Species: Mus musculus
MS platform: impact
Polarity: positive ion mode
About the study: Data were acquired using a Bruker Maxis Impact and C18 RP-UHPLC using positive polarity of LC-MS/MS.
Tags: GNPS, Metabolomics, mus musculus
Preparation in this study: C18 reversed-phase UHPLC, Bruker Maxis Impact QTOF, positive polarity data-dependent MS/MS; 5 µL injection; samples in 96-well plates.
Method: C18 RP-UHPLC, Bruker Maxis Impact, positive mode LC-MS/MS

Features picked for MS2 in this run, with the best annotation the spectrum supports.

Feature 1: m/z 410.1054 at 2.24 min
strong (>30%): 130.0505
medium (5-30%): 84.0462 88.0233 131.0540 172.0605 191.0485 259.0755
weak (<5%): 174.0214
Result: Ion C14H24N3O7S2+, likely [M+H]+ of C14H23N3O7S2; structure open. Likely class: Carboxylic acids and derivatives.
Peak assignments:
- 259.0755 = C10H15N2O4S+
- 172.0605 = C7H10NO4+
- 130.0505 = C5H8NO3+
Possible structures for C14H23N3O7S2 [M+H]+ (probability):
- CSCSCC(NC(=O)CCC(NC(C)=O)C(=O)O)C(=O)NCC(=O)O (in silico), p=0.21
- CSCSCC(NC(=O)C(CCC(=O)O)NC(C)=O)C(=O)NCC(=O)O, p=0.08
- other, p=0.71

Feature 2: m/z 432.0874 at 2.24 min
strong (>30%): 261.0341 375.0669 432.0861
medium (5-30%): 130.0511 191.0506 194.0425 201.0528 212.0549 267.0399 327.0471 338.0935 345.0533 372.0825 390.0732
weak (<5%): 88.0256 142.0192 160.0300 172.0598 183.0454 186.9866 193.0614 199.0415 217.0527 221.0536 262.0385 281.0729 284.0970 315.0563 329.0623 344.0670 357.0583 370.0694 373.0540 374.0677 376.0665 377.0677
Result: Ion C14H23N3NaO7S2+, likely [M+Na]+ of C14H23N3O7S2; structure open.
Peak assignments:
- 432.0861 = C14H23N3NaO7S2+ (precursor)
- 373.0540 = C14H17N2O6S2+
- 372.0825 = C12H19N3NaO7S+
- 370.0694 = C12H17N3NaO7S+
- 357.0583 = C14H17N2O5S2+
- 284.0970 = C13H18NO4S+
- 221.0536 = C8H10N2NaO4+
- 217.0527 = C9H13O4S+
- 193.0614 = C9H9N2O3+
- 186.9866 = C5H8NaO2S2+
- 142.0192 = C5H6N2OS+•
- 130.0511 = C5H8NO3+
Possible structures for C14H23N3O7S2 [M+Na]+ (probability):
- CCSSCC(NC(=O)CCC(NC(C)=O)C(=O)O)C(=O)NCC(=O)O (in silico), p=0.20
- other, p=0.80

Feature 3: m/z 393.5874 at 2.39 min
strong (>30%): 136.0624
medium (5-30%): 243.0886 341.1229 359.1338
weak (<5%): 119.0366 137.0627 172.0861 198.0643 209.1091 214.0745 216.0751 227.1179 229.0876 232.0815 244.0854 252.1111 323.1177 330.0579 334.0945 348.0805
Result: Unassigned.

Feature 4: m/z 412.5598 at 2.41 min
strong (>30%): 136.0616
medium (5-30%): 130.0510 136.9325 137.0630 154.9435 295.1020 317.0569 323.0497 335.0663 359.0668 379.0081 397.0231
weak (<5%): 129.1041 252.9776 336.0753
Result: Unassigned.

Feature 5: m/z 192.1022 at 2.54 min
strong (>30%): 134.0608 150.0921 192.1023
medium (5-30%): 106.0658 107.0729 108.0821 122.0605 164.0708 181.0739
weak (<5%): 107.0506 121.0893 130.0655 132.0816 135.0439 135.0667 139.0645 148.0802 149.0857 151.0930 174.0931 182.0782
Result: Ion formula C11H14NO2+; adduct and structure open. Likely class: Pyridines and derivatives.
Peak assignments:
- 192.1023 = C11H14NO2+ (precursor)
- 164.0708 = C9H10NO2+
- 150.0921 = C9H12NO+
- 135.0439 = C8H7O2+
- 134.0608 = C8H8NO+
- 132.0816 = C9H10N+
- 122.0605 = C7H8NO+
- 107.0729 = C7H9N+•
- 106.0658 = C7H8N+

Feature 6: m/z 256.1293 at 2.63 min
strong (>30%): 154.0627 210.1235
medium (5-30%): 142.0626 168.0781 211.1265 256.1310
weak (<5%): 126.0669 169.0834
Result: Ion C11H18N3O4+, likely [M+H]+ of C11H17N3O4; structure open. Likely class: Carboxylic acids and derivatives.
Peak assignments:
- 256.1310 = C11H18N3O4+ (precursor)
- 210.1235 = C10H16N3O2+
- 168.0781 = C7H10N3O2+
- 154.0627 = C8H10O3+•
- 126.0669 = C5H8N3O+

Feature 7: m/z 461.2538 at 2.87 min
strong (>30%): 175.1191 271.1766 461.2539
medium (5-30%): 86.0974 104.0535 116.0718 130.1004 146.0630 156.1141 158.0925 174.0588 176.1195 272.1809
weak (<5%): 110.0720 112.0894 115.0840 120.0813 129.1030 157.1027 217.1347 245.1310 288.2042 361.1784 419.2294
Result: Ion C19H37N6O5S+, likely [M+H]+ of C19H36N6O5S; structure open. Likely class: Polypeptides.
Peak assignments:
- 461.2539 = C19H37N6O5S+ (precursor)
- 288.2042 = C12H26N5O3+
- 271.1766 = C12H23N4O3+
- 217.1347 = C13H17N2O+
- 175.1191 = C6H15N4O2+
- 174.0588 = C7H12NO2S+
- 158.0925 = C6H12N3O2+
- 156.1141 = C7H14N3O+
- 146.0630 = C6H12NOS+
- 129.1030 = C6H13N2O+
- 120.0813 = C8H10N+
- 116.0718 = C5H10NO2+
- 110.0720 = C5H8N3+
- 104.0535 = C4H10NS+
- 86.0974 = C5H12N+

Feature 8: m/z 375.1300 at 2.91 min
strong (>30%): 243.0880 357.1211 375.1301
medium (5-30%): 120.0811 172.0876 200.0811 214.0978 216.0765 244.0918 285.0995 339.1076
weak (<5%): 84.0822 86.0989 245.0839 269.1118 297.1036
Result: Ion C17H19N4O6+, likely [M+H]+ of C17H18N4O6; structure open. Likely class: Pteridines and derivatives.
Peak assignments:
- 375.1301 = C17H19N4O6+ (precursor)
- 357.1211 = C17H17N4O5+
- 285.0995 = C14H13N4O3+
- 245.0839 = C15H9N4+
- 243.0880 = C12H11N4O2+
- 216.0765 = C11H10N3O2+
- 214.0978 = C12H12N3O+
- 172.0876 = C10H10N3+
- 120.0811 = C8H10N+
Possible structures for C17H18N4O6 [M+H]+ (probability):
- Cc1cc2nc3c(=O)[nH]c(=O)nc-3n(CC(O)C(O)C(=O)CO)c2cc1C, p=0.27
- Cc1cc2nc3c(=O)[nH]c(=O)nc-3n(CC3OC(O)C(O)C3O)c2cc1C, p=0.06
- other, p=0.67

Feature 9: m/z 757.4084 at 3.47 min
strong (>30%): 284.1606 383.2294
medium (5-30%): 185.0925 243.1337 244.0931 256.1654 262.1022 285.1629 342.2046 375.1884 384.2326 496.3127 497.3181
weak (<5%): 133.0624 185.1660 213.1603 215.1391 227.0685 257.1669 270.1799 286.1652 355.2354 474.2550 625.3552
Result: No annotation.

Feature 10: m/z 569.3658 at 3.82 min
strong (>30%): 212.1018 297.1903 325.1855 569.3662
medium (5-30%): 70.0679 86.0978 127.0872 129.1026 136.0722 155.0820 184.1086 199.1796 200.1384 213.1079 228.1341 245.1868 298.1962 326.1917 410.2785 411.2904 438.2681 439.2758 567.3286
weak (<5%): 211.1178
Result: Ion C27H49N6O7+, likely [M+H]+ of C27H48N6O7; structure open. Likely class: Polypeptides.
Peak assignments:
- 569.3662 = C27H49N6O7+ (precursor)
- 410.2785 = C20H36N5O4+
- 245.1868 = C12H25N2O3+
- 228.1341 = C10H18N3O3+
- 211.1178 = C8H19O6+
- 184.1086 = C8H14N3O2+
- 155.0820 = C7H11N2O2+
- 136.0722 = C3H10N3O3+
- 129.1026 = C6H13N2O+
- 127.0872 = C6H11N2O+

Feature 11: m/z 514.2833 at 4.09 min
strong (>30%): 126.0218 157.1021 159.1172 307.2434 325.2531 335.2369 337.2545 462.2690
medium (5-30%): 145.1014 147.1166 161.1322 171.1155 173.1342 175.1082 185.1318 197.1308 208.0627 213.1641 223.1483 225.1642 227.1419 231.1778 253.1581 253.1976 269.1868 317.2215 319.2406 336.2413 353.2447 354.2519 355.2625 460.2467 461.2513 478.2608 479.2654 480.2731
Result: Ion formula C26H44NO7S+; adduct and structure open. Likely class: Steroids and steroid derivatives.
Peak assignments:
- 478.2608 = C26H40NO5S+
- 355.2625 = C24H35O2+
- 337.2545 = C24H33O+
- 335.2369 = C24H31O+
- 325.2531 = C23H33O+
- 307.2434 = C23H31+
- 253.1581 = C18H21O+
- 231.1778 = C13H27OS+
- 225.1642 = C17H21+
- 223.1483 = C17H19+
- 213.1641 = C16H21+
- 161.1322 = C12H17+
- 159.1172 = C12H15+
- 157.1021 = C12H13+
- 147.1166 = C11H15+
- 145.1014 = C11H13+
- 126.0218 = C2H8NO3S+

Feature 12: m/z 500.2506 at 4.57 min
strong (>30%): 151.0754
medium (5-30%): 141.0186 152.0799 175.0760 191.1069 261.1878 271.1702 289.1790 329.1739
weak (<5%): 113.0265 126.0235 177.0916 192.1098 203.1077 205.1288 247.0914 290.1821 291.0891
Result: Ion C24H38NO10+, likely [M+NH4]+ of C24H34O10; structure open.
Peak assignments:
- 289.1790 = C18H25O3+
- 271.1702 = C18H23O2+
- 191.1069 = C12H15O2+
- 177.0916 = C11H13O2+
- 175.0760 = C11H11O2+
- 151.0754 = C9H11O2+
- 141.0186 = C6H5O4+

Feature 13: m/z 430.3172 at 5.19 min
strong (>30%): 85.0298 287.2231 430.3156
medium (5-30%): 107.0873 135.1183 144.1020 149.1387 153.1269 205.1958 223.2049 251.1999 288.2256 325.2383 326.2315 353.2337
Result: Fragments are those of a acylcarnitine. Mass fits CAR 16:1;O2, C23H43NO6, as [M+H]+.
Peak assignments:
- 430.3156 = C23H44NO6+ (precursor)
- 353.2337 = C20H33O5+
- 325.2383 = C19H33O4+
- 287.2231 = C16H31O4+
- 251.1999 = C16H27O2+
- 205.1958 = C15H25+
- 153.1269 = C10H17O+
- 144.1020 = C7H14NO2+

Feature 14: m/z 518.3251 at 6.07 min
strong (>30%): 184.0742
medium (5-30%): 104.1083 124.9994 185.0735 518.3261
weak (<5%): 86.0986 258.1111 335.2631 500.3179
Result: lysophosphatidylcholine; LPC 18:3; C26H48NO7P; [M+H]+.
Peak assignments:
- 518.3261 = C26H49NO7P+ (precursor)
- 184.0742 = C5H15NO4P+
- 124.9994 = C2H6O4P+

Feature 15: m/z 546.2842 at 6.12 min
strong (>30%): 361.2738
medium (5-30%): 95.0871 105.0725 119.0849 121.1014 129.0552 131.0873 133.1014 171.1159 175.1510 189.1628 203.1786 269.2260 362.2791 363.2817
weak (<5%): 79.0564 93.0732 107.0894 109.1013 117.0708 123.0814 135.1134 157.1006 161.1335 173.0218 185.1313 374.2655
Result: Ion formula C26H45NO9P+; adduct and structure open. Likely class: Glycerophospholipids.
Peak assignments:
- 361.2738 = C23H37O3+
- 269.2260 = C20H29+
- 173.0218 = C3H10O6P+
- 161.1335 = C12H17+
- 157.1006 = C12H13+
- 133.1014 = C10H13+
- 129.0552 = C6H9O3+
- 121.1014 = C9H13+
- 119.0849 = C9H11+

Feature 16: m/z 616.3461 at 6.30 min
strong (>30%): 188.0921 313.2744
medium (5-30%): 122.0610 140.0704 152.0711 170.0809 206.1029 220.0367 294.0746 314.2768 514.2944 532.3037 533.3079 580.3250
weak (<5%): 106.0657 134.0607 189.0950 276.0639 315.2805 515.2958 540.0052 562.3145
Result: Ion C27H55NO12P+, likely [M+H]+ of C27H54NO12P; structure open. Likely class: Glycerophospholipids.
Peak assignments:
- 580.3250 = C27H51NO10P+
- 532.3037 = C26H47NO8P+
- 514.2944 = C26H45NO7P+
- 313.2744 = C19H37O3+
- 294.0746 = C10H17NO7P+
- 220.0367 = C7H11NO5P+
- 206.1029 = C8H16NO5+
- 188.0921 = C8H14NO4+
- 170.0809 = C8H12NO3+
- 152.0711 = C8H10NO2+
- 140.0704 = C7H10NO2+
- 122.0610 = C7H8NO+
Possible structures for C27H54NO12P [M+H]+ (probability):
- CCCCCCCCCCCCCCCC(=O)OCC(O)COP(=O)(O)OCCNCC1(O)OCC(O)C(O)C1O, p=0.41
- CCCCCCCCCCCCCCCC(=O)OC(CO)COP(=O)(O)OCCNCC1(O)OCC(O)C(O)C1O, p=0.13
- other, p=0.46

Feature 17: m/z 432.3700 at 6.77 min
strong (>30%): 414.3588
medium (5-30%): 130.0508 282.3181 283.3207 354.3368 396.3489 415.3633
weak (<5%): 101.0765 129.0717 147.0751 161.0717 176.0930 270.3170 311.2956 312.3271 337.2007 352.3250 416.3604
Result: Ion C24H50NO5+, likely [M+H]+ of C24H49NO5; structure open. Likely class: Organooxygen compounds.
Peak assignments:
- 414.3588 = C24H48NO4+
- 396.3489 = C24H46NO3+
- 354.3368 = C22H44NO2+
- 312.3271 = C20H42NO+
- 130.0508 = C5H8NO3+

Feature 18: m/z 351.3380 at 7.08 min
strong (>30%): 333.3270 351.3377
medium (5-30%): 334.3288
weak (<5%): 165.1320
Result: Ion formula C22H43N2O+; adduct and structure open.
Peak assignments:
- 351.3377 = C22H43N2O+ (precursor)
- 333.3270 = C22H41N2+

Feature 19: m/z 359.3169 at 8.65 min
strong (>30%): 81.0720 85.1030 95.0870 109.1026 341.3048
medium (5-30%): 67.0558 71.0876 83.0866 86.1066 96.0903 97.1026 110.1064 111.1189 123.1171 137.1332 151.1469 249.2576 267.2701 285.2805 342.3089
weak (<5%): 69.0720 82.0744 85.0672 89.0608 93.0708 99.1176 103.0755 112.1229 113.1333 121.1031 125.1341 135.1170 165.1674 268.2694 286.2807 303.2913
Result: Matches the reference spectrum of MG 18:0: C21H42O4, ion [M+H]+. Branching and the place of the chain on the backbone are not determined. Class: monoacylglycerol.
Peak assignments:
- 341.3048 = C21H41O3+
- 285.2805 = C18H37O2+
- 267.2701 = C18H35O+
- 249.2576 = C18H33+
- 137.1332 = C10H17+
- 135.1170 = C10H15+
- 123.1171 = C9H15+
- 103.0755 = C5H11O2+
- 99.1176 = C7H15+
- 83.0866 = C6H11+

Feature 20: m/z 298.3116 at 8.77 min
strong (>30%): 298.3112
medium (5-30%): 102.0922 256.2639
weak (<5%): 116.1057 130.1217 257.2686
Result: Ion C19H40NO+, likely [M+H]+ of C19H39NO; structure open. Likely class: Fatty Acyls.
Peak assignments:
- 298.3112 = C19H40NO+ (precursor)
- 256.2639 = C16H34NO+
- 102.0922 = C5H12NO+
